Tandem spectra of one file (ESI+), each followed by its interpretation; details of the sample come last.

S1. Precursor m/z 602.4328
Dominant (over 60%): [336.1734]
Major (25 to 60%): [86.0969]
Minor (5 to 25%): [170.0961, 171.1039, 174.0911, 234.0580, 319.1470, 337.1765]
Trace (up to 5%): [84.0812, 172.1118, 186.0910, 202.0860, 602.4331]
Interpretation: C35H60N3O3S+; most likely C35H59N3O3S as [M+H]+. No structure assigned. Class: Naphthalenes. (p = 0.93). Eluted at 45.0 min.
Assigned peaks: 86.0969 C5H12N+; 170.0961 C12H12N+; 174.0911 C11H12NO+; 234.0580 C12H12NO2S+; 319.1470 C17H23N2O2S+; 336.1734 C17H26N3O2S+; 602.4331 C35H60N3O3S+ precursor
Ranked candidates for C35H59N3O3S [M+H]+: CCCCCCCCCCCCCCCCCC(=O)NCCCCCNS(=O)(=O)c1cccc2c(N(C)C)cccc12 (in silico): 0.21; none of these: 0.79

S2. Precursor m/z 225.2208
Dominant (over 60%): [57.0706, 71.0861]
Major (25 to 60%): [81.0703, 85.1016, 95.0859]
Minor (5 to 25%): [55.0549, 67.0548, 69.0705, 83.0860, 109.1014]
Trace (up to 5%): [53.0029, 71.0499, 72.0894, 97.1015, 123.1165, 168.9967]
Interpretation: The ion is C15H29O+. Class: Fatty Acyls. (p = 1.00). Eluted at 38.0 min.
Assigned peaks: 55.0549 C4H7+; 57.0706 C4H9+; 67.0548 C5H7+; 69.0705 C5H9+; 71.0861 C5H11+; 81.0703 C6H9+; 83.0860 C6H11+; 85.1016 C6H13+; 95.0859 C7H11+; 109.1014 C8H13+; 123.1165 C9H15+

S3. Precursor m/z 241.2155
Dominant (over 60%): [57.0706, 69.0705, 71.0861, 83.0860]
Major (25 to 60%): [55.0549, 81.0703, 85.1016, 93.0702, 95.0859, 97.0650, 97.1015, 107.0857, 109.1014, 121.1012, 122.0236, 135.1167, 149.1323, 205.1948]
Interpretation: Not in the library, but it fragments like FA 14:1 offset by +14.0157 = +CH2. Ion C15H29O2+, neutral C15H28O2. Reads as one more CH2 (methylated form or homolog). Treat the relationship as a lead only. Eluted at 35.3 min.
Assigned peaks: 55.0549 C4H7+; 57.0706 C4H9+; 69.0705 C5H9+; 71.0861 C5H11+; 81.0703 C6H9+; 83.0860 C6H11+; 85.1016 C6H13+; 93.0702 C7H9+; 95.0859 C7H11+; 97.0650 C6H9O+; 97.1015 C7H13+; 107.0857 C8H11+; 109.1014 C8H13+; 121.1012 C9H13+; 205.1948 C15H25+ loss of 2 H2O

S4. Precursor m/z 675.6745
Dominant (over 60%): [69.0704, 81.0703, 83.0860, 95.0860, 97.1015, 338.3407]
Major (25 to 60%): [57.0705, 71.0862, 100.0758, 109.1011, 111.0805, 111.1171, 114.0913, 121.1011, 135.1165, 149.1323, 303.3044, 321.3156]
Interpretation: The ion is C44H87N2O2+. Class: Fatty Acyls. (p = 0.99). Eluted at 43.5 min.
Assigned peaks: 57.0705 C4H9+; 69.0704 C5H9+; 71.0862 C5H11+; 81.0703 C6H9+; 83.0860 C6H11+; 95.0860 C7H11+; 97.1015 C7H13+; 100.0758 C5H10NO+; 109.1011 C8H13+; 111.0805 C7H11O+; 111.1171 C8H15+; 114.0913 C6H12NO+; 121.1011 C9H13+; 135.1165 C10H15+; 149.1323 C11H17+; 303.3044 C22H39+; 321.3156 C22H41O+

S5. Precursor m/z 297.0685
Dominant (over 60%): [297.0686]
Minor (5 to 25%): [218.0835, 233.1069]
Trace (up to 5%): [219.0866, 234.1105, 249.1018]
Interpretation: Ion C16H13N2O2S+; neutral C16H12N2O2S, RDBE 12; structure open. Eluted at 43.2 min.
Assigned peaks: 218.0835 C15H10N2+•; 233.1069 C16H13N2+ loss of O2S; 249.1018 C16H13N2O+ loss of OS; 297.0686 C16H13N2O2S+ precursor

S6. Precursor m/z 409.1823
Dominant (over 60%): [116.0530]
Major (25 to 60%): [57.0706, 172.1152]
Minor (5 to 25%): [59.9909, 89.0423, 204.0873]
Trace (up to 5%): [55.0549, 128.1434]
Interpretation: No confident match or formula. Eluted at 40.4 min.

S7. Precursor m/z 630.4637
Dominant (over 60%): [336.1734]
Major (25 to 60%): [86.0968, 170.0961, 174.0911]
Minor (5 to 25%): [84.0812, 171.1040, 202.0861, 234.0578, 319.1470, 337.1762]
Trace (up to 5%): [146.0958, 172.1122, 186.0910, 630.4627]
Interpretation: The ion is C37H64N3O3S+. Class: Naphthalenes. (p = 0.98). Eluted at 39.2 min.
Assigned peaks: 84.0812 C5H10N+; 86.0968 C5H12N+; 170.0961 C12H12N+; 172.1122 C12H14N+; 174.0911 C11H12NO+; 202.0861 C12H12NO2+; 234.0578 C12H12NO2S+; 319.1470 C17H23N2O2S+; 336.1734 C17H26N3O2S+; 630.4627 C37H64N3O3S+ precursor

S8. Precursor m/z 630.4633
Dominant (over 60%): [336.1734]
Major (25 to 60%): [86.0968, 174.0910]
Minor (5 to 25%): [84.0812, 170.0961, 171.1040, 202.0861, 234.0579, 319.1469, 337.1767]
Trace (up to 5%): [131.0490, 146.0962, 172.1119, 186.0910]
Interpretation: The ion is C37H64N3O3S+. Class: Naphthalenes. (p = 0.98). Eluted at 38.5 min.
Assigned peaks: 84.0812 C5H10N+; 86.0968 C5H12N+; 170.0961 C12H12N+; 172.1119 C12H14N+; 174.0910 C11H12NO+; 202.0861 C12H12NO2+; 234.0579 C12H12NO2S+; 319.1469 C17H23N2O2S+; 336.1734 C17H26N3O2S+

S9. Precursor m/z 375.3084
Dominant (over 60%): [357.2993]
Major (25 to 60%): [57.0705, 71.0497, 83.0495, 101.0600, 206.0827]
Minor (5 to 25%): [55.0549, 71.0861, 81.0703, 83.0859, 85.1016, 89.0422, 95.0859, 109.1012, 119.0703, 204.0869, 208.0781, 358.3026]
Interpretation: C21H43O5+; most likely C21H42O5 as [M+H]+. No structure assigned. Class: Fatty Acyls. (p = 0.97). Eluted at 36.4 min.
Assigned peaks: 55.0549 C4H7+; 57.0705 C4H9+; 71.0497 C4H7O+; 71.0861 C5H11+; 81.0703 C6H9+; 83.0495 C5H7O+; 83.0859 C6H11+; 85.1016 C6H13+; 95.0859 C7H11+; 101.0600 C5H9O2+; 109.1012 C8H13+; 119.0703 C5H11O3+; 357.2993 C21H41O4+ loss of H2O
Ranked candidates for C21H42O5 [M+H]+: [3-hydroxy-2,2-bis(hydroxymethyl)propyl] hexadecanoate, CCCCCCCCCCCCCCCC(=O)OCC(CO)(CO)CO: 0.35; none of these: 0.65

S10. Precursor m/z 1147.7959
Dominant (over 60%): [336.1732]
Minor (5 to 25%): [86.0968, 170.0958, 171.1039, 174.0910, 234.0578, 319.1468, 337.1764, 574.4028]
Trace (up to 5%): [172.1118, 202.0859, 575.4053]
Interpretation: The ion is C66H111N6O6S2+. (p = 0.91). Eluted at 41.9 min.
Assigned peaks: 86.0968 C5H12N+; 170.0958 C12H12N+; 174.0910 C11H12NO+
Ranked candidates for C33H55N3O3S [2M+H]+: CCCCCCCCCCCCCCCC(=O)NCCCCCNS(=O)(=O)c1cccc2c(N(C)C)cccc12 (in silico): 0.20; none of these: 0.80

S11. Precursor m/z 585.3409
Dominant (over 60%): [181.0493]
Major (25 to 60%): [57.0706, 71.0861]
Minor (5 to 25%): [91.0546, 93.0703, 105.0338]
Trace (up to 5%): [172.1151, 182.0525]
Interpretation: The ion is C34H49O8+. Class: Benzene and substituted derivatives. (p = 0.94). Eluted at 34.7 min.
Assigned peaks: 57.0706 C4H9+; 71.0861 C5H11+; 91.0546 C7H7+; 93.0703 C7H9+; 105.0338 C7H5O+; 181.0493 C9H9O4+
Ranked candidates for C17H24O4 [2M+H]+: 4-O-(2-ethylhexyl) 1-O-methyl benzene-1,4-dicarboxylate, CCCCC(CC)COC(=O)c1ccc(C(=O)OC)cc1: 0.30; 1-O-methyl 4-O-octyl benzene-1,4-dicarboxylate, CCCCCCCCOC(=O)c1ccc(C(=O)OC)cc1: 0.13; 1-O-methyl 4-O-[(2S)-octan-2-yl] benzene-1,4-dicarboxylate, CCCCCCC(C)OC(=O)c1ccc(C(=O)OC)cc1: 0.04; 3-O-(2-ethylhexyl) 1-O-methyl benzene-1,3-dicarboxylate, CCCCC(CC)COC(=O)c1cccc(C(=O)OC)c1: 0.03; none of these: 0.50

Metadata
Source given for the study: environmental samples
Method: carboxylic derivatization
Dataset: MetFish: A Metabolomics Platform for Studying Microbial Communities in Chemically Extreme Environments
